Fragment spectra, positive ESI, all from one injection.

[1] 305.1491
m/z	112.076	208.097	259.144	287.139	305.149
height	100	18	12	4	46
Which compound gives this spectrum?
Likely formula C16H20N2O4 ([M+H]+, ion C16H21N2O4+). Elutes at 123 s.
Fragment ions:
112.076 = C6H10NO+ (C10H11NO3 lost)
208.097 = C11H14NO3+ (C5H7NO lost)
259.144 = C15H19N2O2+ (CH2O2 lost)
287.139 = C16H19N2O3+ (H2O lost)
305.149 = C16H21N2O4+ (precursor)
Candidates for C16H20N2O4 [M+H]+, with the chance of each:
CC(=O)N1CCCC1C(=O)NC(Cc1ccccc1)C(=O)O, p=0.23
CC(=O)NC(Cc1ccccc1)C(=O)N1CCCC1C(=O)O, p=0.04
none of these, p=0.73

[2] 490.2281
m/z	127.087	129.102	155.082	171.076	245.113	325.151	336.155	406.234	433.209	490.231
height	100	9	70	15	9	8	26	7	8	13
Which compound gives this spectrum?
Likely formula C23H31N5O7 ([M+H]+, ion C23H32N5O7+). Class: Polypeptides. Elutes at 124 s.
Fragment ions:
127.087 = C6H11N2O+
155.082 = C7H11N2O2+
171.076 = C7H11N2O3+
245.113 = C10H17N2O5+
325.151 = C14H21N4O5+ (C9H11NO2 lost)
336.155 = C16H22N3O5+ (C7H10N2O2 lost)
406.234 = C21H32N3O5+ (C2N2O2 lost)
433.209 = C21H29N4O6+ (C2H3NO lost)
490.231 = C23H32N5O7+ (precursor)
Candidates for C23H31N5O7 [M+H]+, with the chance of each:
NCC(=O)N1CCCC1C(=O)N1CC(O)CC1C(=O)NCC(=O)NC(Cc1ccccc1)C(=O)O (in silico), p=0.19
none of these, p=0.81

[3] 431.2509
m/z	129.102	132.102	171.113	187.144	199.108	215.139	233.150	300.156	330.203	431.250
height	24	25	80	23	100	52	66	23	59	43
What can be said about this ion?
Likely formula C19H34N4O7 ([M+H]+, ion C19H35N4O7+). Class: Polypeptides. Elutes at 123 s.
Fragment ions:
132.102 = C6H14NO2+
171.113 = C8H15N2O2+
187.144 = C9H19N2O2+
199.108 = C9H15N2O3+
215.139 = C10H19N2O3+
233.150 = C10H21N2O4+ (C9H14N2O3 lost)
300.156 = C13H22N3O5+ (C6H13NO2 lost)
330.203 = C15H28N3O5+ (C4H7NO2 lost)
431.250 = C19H35N4O7+ (precursor)

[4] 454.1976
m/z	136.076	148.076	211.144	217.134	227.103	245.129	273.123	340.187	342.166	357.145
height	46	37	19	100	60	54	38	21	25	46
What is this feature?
Likely formula C24H27N3O6 ([M+H]+, ion C24H28N3O6+). Elutes at 124 s.
Fragment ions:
136.076 = C8H10NO+
148.076 = C9H10NO+
211.144 = C11H19N2O2+
217.134 = C13H17N2O+
227.103 = C10H15N2O4+
245.129 = C14H17N2O2+
273.123 = C15H17N2O3+ (C9H11NO3 lost)
357.145 = C19H21N2O5+ (C5H7NO lost)

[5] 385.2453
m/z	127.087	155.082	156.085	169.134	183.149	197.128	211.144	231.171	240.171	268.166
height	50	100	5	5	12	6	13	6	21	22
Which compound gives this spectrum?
Likely formula C18H32N4O5 ([M+H]+, ion C18H33N4O5+). Elutes at 127 s.
Fragment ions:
127.087 = C6H11N2O+
155.082 = C7H11N2O2+
169.134 = C9H17N2O+
183.149 = C10H19N2O+
197.128 = C10H17N2O2+ (C8H16N2O3 lost)
211.144 = C11H19N2O2+ (C7H14N2O3 lost)
231.171 = C11H23N2O3+ (C7H10N2O2 lost)
240.171 = C12H22N3O2+ (C6H11NO3 lost)
268.166 = C13H22N3O3+ (C5H11NO2 lost)

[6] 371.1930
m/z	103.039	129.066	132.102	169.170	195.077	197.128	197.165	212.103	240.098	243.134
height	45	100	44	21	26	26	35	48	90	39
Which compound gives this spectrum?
Likely formula C16H26N4O6 ([M+H]+, ion C16H27N4O6+). Elutes at 125 s.
Fragment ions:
103.039 = C4H7O3+
129.066 = C5H9N2O2+
132.102 = C6H14NO2+
169.170 = C10H21N2+
195.077 = C9H11N2O3+ (C7H16N2O3 lost)
197.128 = C10H17N2O2+ (C6H10N2O4 lost)
197.165 = C11H21N2O+ (C5H6N2O5 lost)
212.103 = C9H14N3O3+ (C7H13NO3 lost)
240.098 = C10H14N3O4+ (C6H13NO2 lost)
243.134 = C11H19N2O4+ (C5H8N2O2 lost)

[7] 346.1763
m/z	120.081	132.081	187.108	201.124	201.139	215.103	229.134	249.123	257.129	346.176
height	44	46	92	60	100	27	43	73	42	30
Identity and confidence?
Best ion formula, uncertain: C18H24N3O4+. Another ion of the same compound would help confirm this. Elutes at 125 s.
Fragment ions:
120.081 = C8H10N+
132.081 = C9H10N+
187.108 = C8H15N2O3+ (C10H9NO lost)
201.124 = C9H17N2O3+ (C9H7NO lost)
201.139 = C13H17N2+ (C5H7NO4 lost)
215.103 = C9H15N2O4+ (C9H9N lost)
229.134 = C14H17N2O+ (C4H7NO3 lost)
249.123 = C13H17N2O3+ (C5H7NO lost)
257.129 = C15H17N2O2+ (C3H7NO2 lost)
346.176 = C18H24N3O4+ (precursor)

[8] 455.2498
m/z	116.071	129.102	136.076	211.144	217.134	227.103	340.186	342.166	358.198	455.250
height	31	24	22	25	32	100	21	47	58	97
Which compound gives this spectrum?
Likely formula C21H34N4O7 ([M+H]+, ion C21H35N4O7+). Elutes at 128 s.
Fragment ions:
116.071 = C5H10NO2+
136.076 = C8H10NO+
211.144 = C11H19N2O2+
217.134 = C13H17N2O+
227.103 = C10H15N2O4+
340.186 = C16H26N3O5+ (C5H9NO2 lost)
342.166 = C15H24N3O6+ (C6H11NO lost)
358.198 = C16H28N3O6+ (C5H7NO lost)
455.250 = C21H35N4O7+ (precursor)

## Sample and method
Source: Pseudomonas sp. NP28-5
MS platform: Q Exactive
Preparation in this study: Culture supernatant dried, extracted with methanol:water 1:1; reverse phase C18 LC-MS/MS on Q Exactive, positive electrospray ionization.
Extract: methanol-water (1:1)
Medium: R2A
Strain: Pseudomonas sp. NP28-5
Material: culture supernatant
Method: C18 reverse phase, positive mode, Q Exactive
Study: Populus trees 153 microbial isolates
MassIVE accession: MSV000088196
